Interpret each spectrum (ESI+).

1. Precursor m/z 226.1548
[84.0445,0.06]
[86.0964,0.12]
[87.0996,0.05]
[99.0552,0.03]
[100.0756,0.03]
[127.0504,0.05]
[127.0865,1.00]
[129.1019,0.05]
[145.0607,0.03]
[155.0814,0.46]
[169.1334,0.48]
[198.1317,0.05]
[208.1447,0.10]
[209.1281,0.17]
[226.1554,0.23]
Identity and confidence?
C11H20N3O2+; most likely C11H19N3O2 as [M+H]+. No structure assigned. Class: Carboxylic acids and derivatives. Estimated probability 0.87. It comes off at 1.3 min.
Peaks:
  226.1554 precursor
  209.1281 C11H17N2O2+ (NH3 lost)
  208.1447 C11H18N3O+ (H2O lost)
  169.1334 C9H17N2O+ (C2H3NO lost)
  155.0814 C7H11N2O2+ (C4H9N lost)
  129.1019 C6H13N2O+ (C5H7NO lost)
  127.0865 C6H11N2O+ (C5H9NO lost)
  127.0504 C5H7N2O2+ (C6H13N lost)
  86.0964 C5H12N+ (C6H8N2O2 lost)
  84.0445 C4H6NO+ (C7H14N2O lost)
Candidates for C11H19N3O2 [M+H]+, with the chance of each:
  NCC(=O)N1CCCC1C(=O)N1CCCC1 (in silico) (10%)
  something else (90%)

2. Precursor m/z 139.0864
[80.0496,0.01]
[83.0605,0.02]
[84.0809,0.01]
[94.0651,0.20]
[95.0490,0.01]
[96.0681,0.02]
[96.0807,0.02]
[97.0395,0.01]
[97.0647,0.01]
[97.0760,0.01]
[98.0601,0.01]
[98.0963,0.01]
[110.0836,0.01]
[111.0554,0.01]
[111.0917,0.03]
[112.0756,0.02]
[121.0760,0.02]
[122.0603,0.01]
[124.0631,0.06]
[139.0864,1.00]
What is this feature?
Ion formula C7H11N2O+; adduct and structure open. Estimated probability 1.00. It comes off at 1.3 min.
Peaks:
  139.0864 precursor
  124.0631 C6H8N2O+•
  122.0603 C7H8NO+ (NH3 lost)
  121.0760 C7H9N2+ (H2O lost)
  112.0756 C6H10NO+ (HCN lost)
  111.0917 C6H11N2+ (CO lost)
  111.0554 C5H7N2O+ (C2H4 lost)
  97.0760 C5H9N2+ (C2H2O lost)
  96.0807 C6H10N+ (HNCO lost)
  95.0490 C6H7O+ (CH4N2 lost)
  94.0651 C6H8N+ (CH3NO lost)
  84.0809 C5H10N+ (C2HNO lost)
  83.0605 C4H7N2+ (C3H4O lost)

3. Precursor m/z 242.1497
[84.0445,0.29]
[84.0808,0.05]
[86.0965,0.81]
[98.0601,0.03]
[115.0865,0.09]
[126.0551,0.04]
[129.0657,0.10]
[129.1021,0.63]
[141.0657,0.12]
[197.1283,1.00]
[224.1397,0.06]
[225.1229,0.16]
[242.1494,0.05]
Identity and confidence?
Ion formula C11H20N3O3+; adduct and structure open. Class: Carboxylic acids and derivatives. Estimated probability 1.00. It comes off at 1.4 min.
Peaks:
  242.1494 precursor
  225.1229 C11H17N2O3+ (NH3 lost)
  224.1397 C11H18N3O2+ (H2O lost)
  197.1283 C10H17N2O2+ (CH3NO lost)
  141.0657 C6H9N2O2+ (C5H11NO lost)
  129.1021 C6H13N2O+ (C5H7NO2 lost)
  129.0657 C5H9N2O2+ (C6H11NO lost)
  126.0551 C6H8NO2+ (C5H12N2O lost)
  115.0865 C5H11N2O+ (C6H9NO2 lost)
  86.0965 C5H12N+ (C6H8N2O3 lost)
  84.0808 C5H10N+ (C6H10N2O3 lost)
  84.0445 C4H6NO+ (C7H14N2O2 lost)
Candidates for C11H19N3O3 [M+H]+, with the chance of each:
  CC(C)CC1NC(=O)C(CCC(N)=O)NC1=O (30%)
  CC(C)CC(NC(=O)C1CCC(=O)N1)C(N)=O (6%)
  CC(C)CC(N)C(=O)NC(=O)C1CCC(=O)N1 (in silico) (3%)
  something else (61%)

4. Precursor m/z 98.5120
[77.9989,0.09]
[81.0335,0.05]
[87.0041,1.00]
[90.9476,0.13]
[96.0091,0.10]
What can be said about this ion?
Unknown. It comes off at 1.4 min.

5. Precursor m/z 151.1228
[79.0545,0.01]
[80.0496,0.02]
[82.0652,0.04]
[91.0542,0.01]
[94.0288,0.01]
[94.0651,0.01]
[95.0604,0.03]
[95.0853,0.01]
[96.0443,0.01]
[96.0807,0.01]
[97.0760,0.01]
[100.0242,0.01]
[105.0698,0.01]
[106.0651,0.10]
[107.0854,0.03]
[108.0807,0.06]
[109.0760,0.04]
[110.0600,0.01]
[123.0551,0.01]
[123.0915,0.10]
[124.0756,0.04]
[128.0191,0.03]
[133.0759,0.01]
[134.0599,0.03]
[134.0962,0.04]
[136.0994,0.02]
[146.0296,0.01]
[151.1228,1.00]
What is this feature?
C9H15N2+; most likely C9H14N2 as [M+H]+. No structure assigned. Estimated probability 0.82. It comes off at 1.4 min.
Peaks:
  151.1228 precursor
  136.0994 C8H12N2+•
  134.0962 C9H12N+ (NH3 lost)
  123.0915 C7H11N2+ (C2H4 lost)
  109.0760 C6H9N2+ (C3H6 lost)
  108.0807 C7H10N+ (C2H5N lost)
  107.0854 C8H11+ (CH4N2 lost)
  106.0651 C7H8N+ (C2H7N lost)
  105.0698 C8H9+ (CH6N2 lost)
  97.0760 C5H9N2+ (C4H6 lost)
  96.0807 C6H10N+ (C3H5N lost)
  95.0853 C7H11+ (C2H4N2 lost)
  95.0604 C5H7N2+ (C4H8 lost)
  94.0651 C6H8N+ (C3H7N lost)
  91.0542 C7H7+ (C2H8N2 lost)
  82.0652 C5H8N+ (C4H7N lost)
  80.0496 C5H6N+ (C4H9N lost)
  79.0545 C6H7+ (C3H8N2 lost)

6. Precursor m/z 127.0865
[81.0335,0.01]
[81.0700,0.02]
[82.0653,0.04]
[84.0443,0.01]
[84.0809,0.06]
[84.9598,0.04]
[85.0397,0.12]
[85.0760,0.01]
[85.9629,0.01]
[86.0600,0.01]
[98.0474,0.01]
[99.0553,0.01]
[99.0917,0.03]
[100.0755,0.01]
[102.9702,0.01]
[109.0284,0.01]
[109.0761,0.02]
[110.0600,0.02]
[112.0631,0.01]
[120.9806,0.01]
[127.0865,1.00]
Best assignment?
C6H11N2O+; most likely C6H10N2O as [M+H]+. No structure assigned. Estimated probability 0.94. It comes off at 1.5 min.
Peaks:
  127.0865 precursor
  110.0600 C6H8NO+ (NH3 lost)
  109.0761 C6H9N2+ (H2O lost)
  100.0755 C5H10NO+ (HCN lost)
  99.0917 C5H11N2+ (CO lost)
  99.0553 C4H7N2O+ (C2H4 lost)
  86.0600 C4H8NO+ (C2H3N lost)
  85.0760 C4H9N2+ (C2H2O lost)
  85.0397 C3H5N2O+ (C3H6 lost)
  84.0809 C5H10N+ (HNCO lost)
  84.0443 C4H6NO+ (C2H5N lost)
  82.0653 C5H8N+ (CH3NO lost)
  81.0335 C5H5O+ (CH6N2 lost)
Candidates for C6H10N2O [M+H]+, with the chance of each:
  5-propan-2-yl-1H-imidazol-4-ol, CC(C)c1[nH]cnc1O (8%)
  4-propyl-1,3-dihydroimidazol-2-one, CCCc1c[nH]c(=O)[nH]1 (5%)
  something else (87%)

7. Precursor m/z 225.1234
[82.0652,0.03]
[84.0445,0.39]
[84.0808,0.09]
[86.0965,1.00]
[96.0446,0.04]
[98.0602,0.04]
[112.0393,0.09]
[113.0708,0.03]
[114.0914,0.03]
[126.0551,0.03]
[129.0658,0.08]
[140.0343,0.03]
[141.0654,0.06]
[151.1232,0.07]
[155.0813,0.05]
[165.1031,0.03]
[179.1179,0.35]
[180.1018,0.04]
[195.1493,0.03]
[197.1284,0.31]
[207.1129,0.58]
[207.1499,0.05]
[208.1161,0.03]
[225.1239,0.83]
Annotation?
C11H17N2O3+; most likely C11H16N2O3 as [M+H]+. No structure assigned. Estimated probability 0.75. It comes off at 1.5 min.
Peaks:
  225.1239 precursor
  207.1129 C11H15N2O2+ (H2O lost)
  197.1284 C10H17N2O2+ (CO lost)
  179.1179 C10H15N2O+ (CH2O2 lost)
  155.0813 C7H11N2O2+ (C4H6O lost)
  151.1232 C9H15N2+ (C2H2O3 lost)
  141.0654 C6H9N2O2+ (C5H8O lost)
  129.0658 C5H9N2O2+ (C6H8O lost)
  112.0393 C5H6NO2+ (C6H11NO lost)
  98.0602 C5H8NO+ (C6H9NO2 lost)
  86.0965 C5H12N+ (C6H5NO3 lost)
  84.0808 C5H10N+ (C6H7NO3 lost)
  84.0445 C4H6NO+ (C7H11NO2 lost)

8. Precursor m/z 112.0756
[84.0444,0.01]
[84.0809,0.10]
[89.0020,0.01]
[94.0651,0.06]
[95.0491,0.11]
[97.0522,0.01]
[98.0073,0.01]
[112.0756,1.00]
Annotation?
Ion formula C6H10NO+; adduct and structure open. Estimated probability 1.00. It comes off at 1.5 min.
Peaks:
  112.0756 precursor
  95.0491 C6H7O+ (NH3 lost)
  94.0651 C6H8N+ (H2O lost)
  84.0809 C5H10N+ (CO lost)
  84.0444 C4H6NO+ (C2H4 lost)

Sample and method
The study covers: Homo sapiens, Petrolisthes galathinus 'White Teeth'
Acquired on: Q Exactive
Study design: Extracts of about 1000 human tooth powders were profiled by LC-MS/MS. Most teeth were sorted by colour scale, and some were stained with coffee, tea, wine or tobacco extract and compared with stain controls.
Extract: methanol-water (1:1)
Method: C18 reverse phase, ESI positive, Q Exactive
Study: phase2 1000 teeth
Keywords: Teeth, Stains
MassIVE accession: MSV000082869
